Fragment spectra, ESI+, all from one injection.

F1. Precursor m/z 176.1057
82.0531 = 38, 93.0452 = 6, 94.0530 = 16, 95.0608 = 18, 108.0685 = 11, 120.0558 = 6, 134.0714 = 55, 135.0791 = 100 <C7H12NaO+ loss of C2H3N>, 161.0821 = 9, 176.1056 = 56 <C9H15NNaO+ precursor>
Identity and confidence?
Ion formula C9H15NNaO+; adduct and structure open. Another ion of the same compound would help confirm this. RT = 593 s

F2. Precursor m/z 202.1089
93.0453 = 6, 120.0559 = 14, 134.0714 = 6, 161.0823 = 100 <C7H13O4+ loss of C2H3N>, 162.0900 = 5, 175.0978 = 4 <C8H15O4+ loss of HCN>, 179.0928 = 19, 202.1088 = 25 <C9H16NO4+ precursor>
Best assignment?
Formula only (level 4): ion C9H16NO4+; adduct uncertain. RT = 592 s

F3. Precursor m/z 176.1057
82.0531 = 44, 93.0452 = 6, 94.0530 = 17, 95.0608 = 22, 108.0686 = 14, 120.0558 = 7, 134.0714 = 55, 135.0791 = 100 <C7H12NaO+ loss of C2H3N>, 161.0822 = 10, 176.1057 = 62 <C9H15NNaO+ precursor>
Which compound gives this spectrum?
Ion formula C9H15NNaO+; adduct and structure open. Another ion of the same compound would help confirm this. RT = 438 s

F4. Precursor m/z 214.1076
83.0609 = 22 <C4H7N2+>, 93.0452 = 17 <C5H5N2+>, 95.0610 = 17 <C5H7N2+>, 97.0765 = 22 <C5H9N2+>, 107.0610 = 22 <C6H7N2+>, 109.0762 = 29 <C6H9N2+>, 122.0716 = 23, 124.0872 = 18, 134.0714 = 93, 136.0872 = 23, 148.0871 = 34 <C8H10N3+ loss of CH3N2Na>, 158.0711 = 18 <C7H9N3Na+ loss of C2H4N2>, 173.0825 = 26, 174.1025 = 24 <C8H13N3Na+ loss of CN2>, 175.0977 = 100 <C7H12N4Na+ loss of C2HN>, 176.1060 = 91 <C9H12N4+•>, 189.1133 = 45, 199.0978 = 24
What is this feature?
Ion formula C9H13N5Na+; adduct and structure open. Another ion of the same compound would help confirm this. RT = 594 s

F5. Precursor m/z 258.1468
110.0718 = 49 <C5H8N3+>, 111.0795 = 17, 112.0874 = 19 <C5H10N3+>, 122.0717 = 15, 134.0717 = 19, 135.0666 = 15 <C5H11O4+>, 136.0871 = 18, 149.0824 = 37 <C6H13O4+>, 151.0982 = 21 <C6H15O4+>, 175.0980 = 39 <C8H15O4+ loss of C3H5N3>, 176.0933 = 25 <C7H14NO4+ loss of C4H6N2>, 177.1011 = 15, 200.0938 = 16 <C9H14NO4+ loss of C2H6N2>, 216.1254 = 35 <C10H18NO4+ loss of CH2N2>, 217.1187 = 28, 218.1283 = 27, 241.1199 = 23 <C11H17N2O4+ loss of NH3>, 258.1467 = 100 <C11H20N3O4+ precursor>
Which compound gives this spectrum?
Level 4: C11H19N3O4 | [M+H]+. RT = 699 s

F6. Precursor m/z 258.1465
110.0718 = 45 <C5H8N3+>, 112.0876 = 18 <C5H10N3+>, 122.0719 = 19, 134.0720 = 26, 136.0876 = 18, 137.0832 = 20, 149.0815 = 31 <C6H13O4+>, 151.0984 = 23 <C6H15O4+>, 175.0977 = 46 <C8H15O4+ loss of C3H5N3>, 176.0936 = 25 <C7H14NO4+ loss of C4H6N2>, 177.1018 = 16, 178.1096 = 17 <C7H16NO4+ loss of C4H4N2>, 200.0941 = 25 <C9H14NO4+ loss of C2H6N2>, 216.1248 = 43 <C10H18NO4+ loss of CH2N2>, 217.1194 = 37 <C9H17N2O4+ loss of C2H3N>, 218.1273 = 28, 241.1201 = 31 <C11H17N2O4+ loss of NH3>, 258.1474 = 100 <C11H20N3O4+ precursor>
What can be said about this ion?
C11H20N3O4+ fits the precursor and fragments; [M+H]+ of C11H19N3O4. Structure not assigned. RT = 660 s

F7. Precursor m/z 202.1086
93.0452 = 6, 119.0606 = 4, 120.0559 = 17, 121.0637 = 5, 134.0714 = 9, 161.0822 = 100 <C7H13O4+ loss of C2H3N>, 162.0900 = 8, 175.0979 = 7 <C8H15O4+ loss of HCN>, 179.0929 = 15, 202.1087 = 32 <C9H16NO4+ precursor>
Annotation?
Precursor ion composition C9H16NO4+; no structure assigned. RT = 633 s

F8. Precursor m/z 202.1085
93.0453 = 6, 120.0559 = 13, 121.0638 = 4, 134.0713 = 5, 161.0822 = 100 <C7H13O4+ loss of C2H3N>, 179.0928 = 20, 202.1087 = 21 <C9H16NO4+ precursor>
Which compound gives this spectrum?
Level 4: C9H16NO4+. RT = 581 s

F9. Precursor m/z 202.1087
93.0452 = 4, 120.0559 = 14, 121.0638 = 4, 134.0715 = 4, 161.0823 = 100 <C7H13O4+ loss of C2H3N>, 179.0928 = 18, 202.1087 = 21 <C9H16NO4+ precursor>
What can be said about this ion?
Level 4: C9H16NO4+. RT = 587 s

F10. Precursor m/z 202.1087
93.0452 = 6, 95.0609 = 4, 119.0607 = 4, 120.0559 = 16, 121.0638 = 5, 134.0714 = 9, 161.0823 = 100 <C7H13O4+ loss of C2H3N>, 162.0900 = 12, 175.0980 = 9 <C8H15O4+ loss of HCN>, 179.0928 = 13, 202.1089 = 37 <C9H16NO4+ precursor>
Annotation?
Precursor ion composition C9H16NO4+; no structure assigned. RT = 787 s

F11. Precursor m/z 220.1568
95.0608 = 9 <C5H7N2+>, 109.0764 = 18 <C6H9N2+>, 110.0718 = 20 <C5H8N3+>, 111.0921 = 100 <C6H11N2+>, 112.0874 = 26 <C5H10N3+>, 136.0870 = 28, 137.0824 = 19 <C6H9N4+ loss of C5H9N>, 137.1073 = 19, 138.1024 = 11, 151.0977 = 11, 161.0821 = 11, 162.1021 = 15, 177.1136 = 32, 178.1082 = 11, 179.0926 = 21, 179.1279 = 10, 203.1296 = 14, 220.1566 = 44 <C11H18N5+ precursor>
What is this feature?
Ion formula C11H18N5+; adduct and structure open. Another ion of the same compound would help confirm this. RT = 582 s

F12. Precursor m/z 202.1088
93.0453 = 5, 120.0559 = 16, 121.0638 = 5, 134.0715 = 10, 161.0823 = 100 <C7H13O4+ loss of C2H3N>, 162.0900 = 10, 175.0979 = 9 <C8H15O4+ loss of HCN>, 179.0929 = 14, 202.1089 = 34 <C9H16NO4+ precursor>
What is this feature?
Precursor ion composition C9H16NO4+; no structure assigned. RT = 725 s

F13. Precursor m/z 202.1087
93.0452 = 7, 120.0559 = 16, 121.0638 = 5, 134.0714 = 10, 161.0822 = 100 <C7H13O4+ loss of C2H3N>, 162.0899 = 10, 175.0980 = 8 <C8H15O4+ loss of HCN>, 179.0928 = 15, 202.1087 = 34 <C9H16NO4+ precursor>
Best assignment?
Level 4: C9H16NO4+. RT = 639 s

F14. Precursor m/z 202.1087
93.0453 = 6, 119.0607 = 4, 120.0559 = 17, 121.0637 = 5, 134.0714 = 10, 161.0822 = 100 <C7H13O4+ loss of C2H3N>, 162.0900 = 10, 175.0979 = 8 <C8H15O4+ loss of HCN>, 179.0928 = 15, 202.1088 = 36 <C9H16NO4+ precursor>
Best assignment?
The ion is best explained as C9H16NO4+. RT = 688 s

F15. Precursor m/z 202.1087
93.0452 = 6, 120.0559 = 16, 121.0637 = 6, 134.0715 = 9, 161.0823 = 100 <C7H13O4+ loss of C2H3N>, 162.0901 = 9, 175.0980 = 9 <C8H15O4+ loss of HCN>, 179.0928 = 14, 202.1089 = 34 <C9H16NO4+ precursor>
What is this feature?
Precursor ion composition C9H16NO4+; no structure assigned. RT = 741 s

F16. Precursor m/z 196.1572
85.0766 = 46 <C4H9N2+>, 97.0766 = 17 <C5H9N2+ loss of C4H9N3>, 109.0765 = 13 <C6H9N2+ loss of C3H9N3>, 110.0717 = 19 <C5H8N3+ loss of C4H10N2>, 111.0921 = 34 <C6H11N2+ loss of C3H7N3>, 112.0873 = 100 <C5H10N3+ loss of C4H8N2>, 113.1076 = 27 <C6H13N2+ loss of C3H5N3>, 114.1030 = 37 <C5H12N3+ loss of C4H6N2>, 124.0872 = 10, 125.1078 = 8 <C7H13N2+ loss of C2H5N3>, 136.0874 = 9, 137.1073 = 17, 138.1025 = 65, 150.1027 = 8, 153.1129 = 18, 155.1290 = 27, 179.1293 = 38, 196.1568 = 48 <C9H18N5+ precursor>
Identity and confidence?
Ion formula C9H18N5+; adduct and structure open. RT = 594 s

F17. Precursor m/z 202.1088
93.0453 = 6, 120.0559 = 16, 121.0638 = 5, 134.0714 = 10, 161.0823 = 100 <C7H13O4+ loss of C2H3N>, 162.0901 = 10, 175.0979 = 9 <C8H15O4+ loss of HCN>, 179.0929 = 14, 202.1089 = 34 <C9H16NO4+ precursor>
Annotation?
Level 4: C9H16NO4+. RT = 752 s

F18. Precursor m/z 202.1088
93.0453 = 6, 120.0560 = 16, 121.0638 = 4, 134.0715 = 8, 161.0823 = 100 <C7H13O4+ loss of C2H3N>, 162.0900 = 10, 175.0978 = 7 <C8H15O4+ loss of HCN>, 179.0928 = 14, 202.1088 = 32 <C9H16NO4+ precursor>
Identity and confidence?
The ion is best explained as C9H16NO4+. RT = 709 s

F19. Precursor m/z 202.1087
93.0453 = 7, 95.0608 = 4, 120.0559 = 17, 121.0638 = 5, 134.0714 = 10, 161.0823 = 100 <C7H13O4+ loss of C2H3N>, 162.0900 = 11, 175.0979 = 9 <C8H15O4+ loss of HCN>, 179.0928 = 15, 202.1088 = 35 <C9H16NO4+ precursor>
Identity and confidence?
The ion is best explained as C9H16NO4+. RT = 736 s

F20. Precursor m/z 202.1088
93.0453 = 6, 119.0608 = 4, 120.0560 = 17, 121.0638 = 6, 134.0715 = 9, 161.0823 = 100 <C7H13O4+ loss of C2H3N>, 162.0901 = 11, 175.0980 = 9 <C8H15O4+ loss of HCN>, 179.0930 = 13, 202.1089 = 35 <C9H16NO4+ precursor>
Identity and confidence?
The ion is best explained as C9H16NO4+. RT = 773 s

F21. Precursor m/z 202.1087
93.0453 = 5, 120.0559 = 14, 121.0638 = 4, 134.0713 = 5, 161.0822 = 100 <C7H13O4+ loss of C2H3N>, 179.0928 = 18, 202.1087 = 23 <C9H16NO4+ precursor>
What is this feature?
Level 4: C9H16NO4+. RT = 597 s

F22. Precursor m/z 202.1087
93.0453 = 5, 120.0559 = 11, 161.0822 = 100 <C7H13O4+ loss of C2H3N>, 179.0928 = 20, 202.1088 = 11 <C9H16NO4+ precursor>
Which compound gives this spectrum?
Precursor ion composition C9H16NO4+; no structure assigned. RT = 623 s

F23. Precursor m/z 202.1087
93.0453 = 6, 120.0559 = 14, 121.0638 = 4, 134.0713 = 5, 161.0823 = 100 <C7H13O4+ loss of C2H3N>, 162.0899 = 5, 179.0928 = 17, 202.1087 = 24 <C9H16NO4+ precursor>
What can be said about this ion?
Precursor ion composition C9H16NO4+; no structure assigned. RT = 608 s

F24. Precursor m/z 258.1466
95.0612 = 14 <C5H7N2+>, 110.0717 = 44 <C5H8N3+>, 111.0799 = 22, 112.0877 = 23 <C5H10N3+>, 122.0721 = 14, 134.0721 = 16, 136.0875 = 16, 137.0829 = 14, 149.0822 = 33 <C6H13O4+>, 151.0985 = 18 <C6H15O4+>, 175.0980 = 54 <C8H15O4+ loss of C3H5N3>, 176.0927 = 33 <C7H14NO4+ loss of C4H6N2>, 190.1096 = 21 <C8H16NO4+ loss of C3H4N2>, 216.1250 = 36 <C10H18NO4+ loss of CH2N2>, 217.1199 = 42 <C9H17N2O4+ loss of C2H3N>, 218.1269 = 30, 241.1211 = 19 <C11H17N2O4+ loss of NH3>, 258.1468 = 100 <C11H20N3O4+ precursor>
Best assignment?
C11H20N3O4+ fits the precursor and fragments; [M+H]+ of C11H19N3O4. Structure not assigned. RT = 641 s

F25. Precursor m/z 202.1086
93.0453 = 6, 120.0559 = 15, 121.0638 = 5, 134.0714 = 9, 161.0822 = 100 <C7H13O4+ loss of C2H3N>, 162.0899 = 8, 175.0979 = 7 <C8H15O4+ loss of HCN>, 179.0928 = 14, 202.1088 = 33 <C9H16NO4+ precursor>
What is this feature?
Precursor ion composition C9H16NO4+; no structure assigned. RT = 699 s

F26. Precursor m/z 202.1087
93.0452 = 5, 120.0559 = 11, 161.0822 = 100 <C7H13O4+ loss of C2H3N>, 179.0928 = 23, 202.1088 = 11 <C9H16NO4+ precursor>
Identity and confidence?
The ion is best explained as C9H16NO4+. RT = 850 s

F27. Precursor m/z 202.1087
93.0453 = 6, 120.0559 = 16, 121.0637 = 5, 134.0715 = 8, 161.0823 = 100 <C7H13O4+ loss of C2H3N>, 162.0900 = 8, 175.0980 = 6 <C8H15O4+ loss of HCN>, 179.0929 = 14, 202.1089 = 32 <C9H16NO4+ precursor>
Annotation?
Precursor ion composition C9H16NO4+; no structure assigned. RT = 660 s

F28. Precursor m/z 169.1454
84.0562 = 12 <C3H6N3+ loss of C5H11N>, 84.0814 = 18 <C5H10N+ loss of C3H7N3>, 85.0766 = 60 <C4H9N2+ loss of C4H8N2>, 86.0606 = 10, 86.0970 = 11 <C5H12N+ loss of C3H5N3>, 97.0765 = 23 <C5H9N2+ loss of C3H8N2>, 98.0718 = 13 <C4H8N3+ loss of C4H9N>, 109.0765 = 15 <C6H9N2+ loss of C2H8N2>, 110.0718 = 40 <C5H8N3+ loss of C3H9N>, 111.0921 = 100 <C6H11N2+ loss of C2H6N2>, 112.0874 = 19 <C5H10N3+ loss of C3H7N>, 123.0919 = 11 <C7H11N2+ loss of CH6N2>, 126.1028 = 21 <C6H12N3+ loss of C2H5N>, 127.0981 = 10 <C5H11N4+ loss of C3H6>, 128.1183 = 24 <C6H14N3+ loss of C2H3N>, 152.0818 = 13, 152.1181 = 22, 169.1450 = 83 <C8H17N4+ precursor>
What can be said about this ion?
Ion formula C8H17N4+; adduct and structure open. RT = 586 s

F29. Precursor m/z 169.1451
84.0562 = 10 <C3H6N3+ loss of C5H11N>, 84.0814 = 17 <C5H10N+ loss of C3H7N3>, 85.0766 = 49 <C4H9N2+ loss of C4H8N2>, 86.0608 = 10, 86.0970 = 11 <C5H12N+ loss of C3H5N3>, 97.0765 = 18 <C5H9N2+ loss of C3H8N2>, 98.0717 = 13 <C4H8N3+ loss of C4H9N>, 109.0764 = 15 <C6H9N2+ loss of C2H8N2>, 110.0717 = 35 <C5H8N3+ loss of C3H9N>, 111.0920 = 100 <C6H11N2+ loss of C2H6N2>, 112.0873 = 21 <C5H10N3+ loss of C3H7N>, 123.0917 = 8 <C7H11N2+ loss of CH6N2>, 126.1027 = 20 <C6H12N3+ loss of C2H5N>, 127.0980 = 8 <C5H11N4+ loss of C3H6>, 128.1183 = 24 <C6H14N3+ loss of C2H3N>, 152.0820 = 11, 152.1180 = 20, 169.1450 = 83 <C8H17N4+ precursor>
Which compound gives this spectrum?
Ion formula C8H17N4+; adduct and structure open. RT = 580 s

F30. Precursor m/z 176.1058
82.0531 = 36, 93.0452 = 6, 94.0530 = 16, 95.0608 = 17, 108.0685 = 11, 120.0558 = 6, 134.0714 = 55, 135.0791 = 100 <C7H12NaO+ loss of C2H3N>, 161.0821 = 8, 176.1056 = 56 <C9H15NNaO+ precursor>
What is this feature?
Ion formula C9H15NNaO+; adduct and structure open. Another ion of the same compound would help confirm this. RT = 598 s

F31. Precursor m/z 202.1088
93.0453 = 6, 120.0559 = 15, 121.0638 = 4, 134.0714 = 6, 161.0823 = 100 <C7H13O4+ loss of C2H3N>, 162.0900 = 4, 175.0979 = 4 <C8H15O4+ loss of HCN>, 179.0928 = 16, 202.1088 = 24 <C9H16NO4+ precursor>
Identity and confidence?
Formula only (level 4): ion C9H16NO4+; adduct uncertain. RT = 614 s

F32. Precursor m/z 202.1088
93.0453 = 7, 120.0559 = 16, 121.0637 = 5, 134.0715 = 8, 161.0823 = 100 <C7H13O4+ loss of C2H3N>, 162.0901 = 10, 175.0980 = 7 <C8H15O4+ loss of HCN>, 179.0928 = 15, 202.1088 = 32 <C9H16NO4+ precursor>
Identity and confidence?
Level 4: C9H16NO4+. RT = 704 s

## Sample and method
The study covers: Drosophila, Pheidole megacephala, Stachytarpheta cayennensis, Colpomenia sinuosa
Acquired on: Q Exactive
Method: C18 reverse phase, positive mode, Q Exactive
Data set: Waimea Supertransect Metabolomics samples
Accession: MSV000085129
